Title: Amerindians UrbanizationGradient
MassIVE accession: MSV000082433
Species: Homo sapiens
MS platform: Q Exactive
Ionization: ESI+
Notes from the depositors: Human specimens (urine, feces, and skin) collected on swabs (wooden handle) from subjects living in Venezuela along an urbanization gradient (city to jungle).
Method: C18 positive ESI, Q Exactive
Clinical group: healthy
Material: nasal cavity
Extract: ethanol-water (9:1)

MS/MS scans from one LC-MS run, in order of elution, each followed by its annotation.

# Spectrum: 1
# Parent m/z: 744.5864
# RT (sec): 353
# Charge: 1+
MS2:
57.0704;24 C4H9+
69.0703;4 C5H9+
71.0859;25 C5H11+
73.0651;10 C4H9O+
83.0858;5 C6H11+
85.1014;18 C6H13+
86.0966;3
87.0442;10 C4H7O2+
89.0598;100 C4H9O2+
97.1013;8 C7H13+
111.1170;4
117.0911;8 C6H13O2+
131.0704;3
133.0860;49 C6H13O3+
177.1123;14 C8H17O4+
184.0735;27 C9H12O4+•
313.3093;3
447.3471;4
END
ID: Ion C38H82NO12+, likely [M+NH4]+ of C38H78O12; structure open. Likely class: Organooxygen compounds. Estimated probability 0.92.
Ranked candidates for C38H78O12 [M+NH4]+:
  CCCCCCCCCCCCCCCCOCCOCCOCCOCCOCCOCCOCCOCCOCCOCCOCCO 50%
  something else 50%

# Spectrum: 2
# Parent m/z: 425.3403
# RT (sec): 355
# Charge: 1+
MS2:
81.0702;10 C6H9+
95.0857;11 C7H11+
107.0857;7 C8H11+
109.1014;12 C8H13+
119.0857;6 C9H11+
121.1013;13
123.1169;7 C9H15+
133.1013;10 C10H13+
135.1170;7 C10H15+
147.1169;5 C11H15+
175.1483;8 C13H19+
217.1957;5 C16H25+
339.2691;5 C24H35O+
340.2764;6 C24H36O+•
383.3319;5 C27H43O+
406.3559;6
407.3260;7
425.3414;100 C29H45O2+ (precursor)
END
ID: Composition C29H45O2+; not identified further. Estimated probability 0.99.

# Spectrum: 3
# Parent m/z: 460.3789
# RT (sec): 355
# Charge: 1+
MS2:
81.0702;14 C6H9+
95.0857;26 C7H11+
107.0857;18 C8H11+
109.1014;22 C8H13+
119.0857;11 C9H11+
121.1014;46
123.1172;15 C9H15+
133.1014;12 C10H13+
135.1169;18 C10H15+
147.1168;10 C11H15+
161.1325;10 C12H17+
175.1481;14 C13H19+
201.1639;13 C15H21+
203.1802;17 C15H23+
217.1956;22 C16H25+
221.1545;10 C14H21O2+
329.2475;13 C22H33O2+
425.3421;100 C29H45O2+
END
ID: Tentative composition C29H50NO3+. Estimated probability 0.77.

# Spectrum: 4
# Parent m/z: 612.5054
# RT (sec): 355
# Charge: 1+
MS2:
57.0704;23 C4H9+
69.0703;4
71.0859;26 C5H11+
73.0652;8 C4H9O+
83.0858;5 C6H11+
85.1014;20 C6H13+
87.0443;6 C4H7O2+
89.0599;100
97.1013;7 C7H13+
99.1169;2
111.1170;4
117.0911;6 C6H13O2+
133.0861;50
177.1124;14
313.3098;3
371.2283;3
447.3475;3
595.4792;3
END
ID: Ion C32H70NO9+, likely [M+NH4]+ of C32H66O9; structure open. Likely class: Organooxygen compounds. Estimated probability 0.96.
Ranked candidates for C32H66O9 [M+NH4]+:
  CCCCCCCCCCCCOCCOCCOCCOCCOCCOCCOCCOCCOCCCC 60%
  CCCCCCCCCCCCCCCCOCCOCCOCCOCCOCCOCCOCCOCCO 4%
  something else 36%

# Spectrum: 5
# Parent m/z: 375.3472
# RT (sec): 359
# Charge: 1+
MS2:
55.0548;1
57.0341;1
57.0705;61 C4H9+
59.0497;20 C3H7O+
60.0451;1
69.0703;3
71.0859;63 C5H11+
73.0652;3
83.0858;2
85.1014;40 C6H13+
89.0599;100
97.1013;3
99.1169;3
107.0706;6 C4H11O3+
113.1331;2
117.0912;6 C6H13O2+
133.0860;17
151.0967;30 C6H15O4+
END
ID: Ion C22H47O4+, likely [M+H]+ of C22H46O4; structure open. Estimated probability 0.94.
Ranked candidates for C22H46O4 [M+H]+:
  2-[2-[2-(11-methyldodecoxy)propoxy]propoxy]propan-1-ol, CC(C)CCCCCCCCCCOC(C)COC(C)COC(C)CO 9%
  CCCCCCCCCCCCCOCC(C)OCC(C)OCC(C)O (in silico) 7%
  something else 84%

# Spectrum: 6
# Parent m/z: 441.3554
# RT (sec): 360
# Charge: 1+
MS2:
57.0705;5 C4H9+
69.0704;4 C5H9+
81.0702;9 C6H9+
83.0858;5 C6H11+
87.0443;25 C4H7O2+
89.0599;4
95.0857;15 C7H11+
107.0857;7 C8H11+
109.1014;14 C8H13+
119.0857;6 C9H11+
121.1013;8
123.1168;6 C9H15+
133.1013;5 C10H13+
135.1170;5 C10H15+
149.1325;4 C11H17+
235.1696;4
423.3216;14
441.3561;100 C24H50NaO5+ (precursor)
END
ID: Ion C24H50NaO5+, likely [M+Na]+ of C24H50O5; structure open. Likely class: Organooxygen compounds. Another ion of the same compound would help confirm this. Estimated probability 0.91.

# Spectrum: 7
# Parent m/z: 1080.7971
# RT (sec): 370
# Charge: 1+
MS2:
57.0704;21 C4H9+
59.0496;7 C3H7O+
69.0702;4
71.0859;21 C5H11+
73.0651;12 C4H9O+
83.0856;5 C6H11+
85.1013;17 C6H13+
87.0442;22 C4H7O2+
89.0598;100 C4H9O2+
97.1013;6 C7H13+
107.0704;3
111.1169;4 C8H15+
117.0910;13 C6H13O2+
131.0703;6 C6H11O3+
133.0859;50 C6H13O3+
175.0966;3
177.1122;15 C8H17O4+
447.3470;5 C28H47O4+
END
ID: Ion C54H114NO19+, likely [M+NH4]+ of C54H110O19; structure open. Likely class: Organooxygen compounds. Estimated probability 0.94.
Ranked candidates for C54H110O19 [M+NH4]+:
  CCCCCCCCCCCCCCCCCCOCCOCCOCCOCCOCCOCCOCCOCCOCCOCCOCCOCCOCCOCCOCCOCCOCCOCCO 44%
  something else 56%

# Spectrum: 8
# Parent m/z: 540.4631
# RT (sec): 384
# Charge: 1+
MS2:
81.0701;10 C6H9+
95.0492;7 C6H7O+
95.0856;5 C7H11+
97.0649;8 C6H9O+
109.0649;26 C7H9O+
111.0444;5 C6H7O2+
119.0856;8 C9H11+
121.1014;8
135.1169;5 C10H15+
139.0754;11 C8H11O2+
145.1013;20 C11H13+
151.0755;100 C9H11O2+
155.1072;5 C9H15O2+
163.1119;28 C11H15O+
179.1429;4 C12H19O+
181.1225;9 C11H17O2+
203.1432;5 C14H19O+
221.1539;15 C14H21O2+
END
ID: Tentative composition C32H62NO5+. Another ion of the same compound would help confirm this. Estimated probability 0.70.
